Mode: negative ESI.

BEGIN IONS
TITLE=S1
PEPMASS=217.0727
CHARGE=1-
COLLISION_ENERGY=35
65.0134 24 C3HN2-
65.9974 53 C3NO-
74.9927 26
119.0241 24
148.0508 42 C7H6N3O- (C3H3NO lost)
149.0349 31 C7H5N2O2- (C3H4N2 lost)
163.0503 44 C8H7N2O2- (C2H2N2 lost)
176.0462 22 C8H6N3O2- (C2H3N lost)
190.0618 100 C9H8N3O2- (HCN lost)
217.0724 85 C10H9N4O2- (precursor)
END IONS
Ion formula probably C10H9N4O2-. Possibly formed in the source. RT 24.3 min.

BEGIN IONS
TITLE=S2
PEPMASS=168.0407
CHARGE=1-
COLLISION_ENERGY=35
65.9973 43 C3NO-
68.0130 47 C3H2NO-
82.0399 41 C3H4N3- (C3H2O3 lost)
83.0238 63 C3H3N2O- (C3H3NO2 lost)
97.0395 55 C4H5N2O- (C2HNO2 lost)
98.0236 64 C4H4NO2- (C2H2N2O lost)
111.0189 65 C4H3N2O2- (C2H3NO lost)
125.0346 65 C5H5N2O2- (HNCO lost)
141.0296 78 C5H5N2O3- (HCN lost)
168.0405 100 C6H6N3O3- (precursor)
END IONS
Ion formula probably C6H6N3O3-. RT 24.3 min.

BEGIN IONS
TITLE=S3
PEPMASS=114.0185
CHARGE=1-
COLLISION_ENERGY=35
58.0286 21 C2H4NO- (C2O2 lost)
59.0126 7 C2H3O2- (C2HNO lost)
71.0127 13 C3H3O2- (HNCO lost)
72.0079 93 C2H2NO2- (C2H2O lost)
72.9919 35 C2HO3- (C2H3N lost)
74.9926 12
84.0078 7 C3H2NO2- (CH2O lost)
86.0235 27 C3H4NO2- (CO lost)
96.0079 100 C4H2NO2- (H2O lost)
114.0185 67 C4H4NO3- (precursor)
END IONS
Ion formula C4H4NO3-; adduct and structure open. RT 24.3 min.

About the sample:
Instrument: Q Exactive
Preparation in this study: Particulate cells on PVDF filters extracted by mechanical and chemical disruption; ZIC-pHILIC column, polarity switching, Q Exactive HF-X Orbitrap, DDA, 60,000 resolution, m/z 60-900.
Run details: run type: standard; method: HILIC negative mode DDA; material: standard mix of compounds in water; sample source: Standards; chromatography: HILIC; SeQuant ZIC- pHILIC (150 x 2.1mm,5um)
Data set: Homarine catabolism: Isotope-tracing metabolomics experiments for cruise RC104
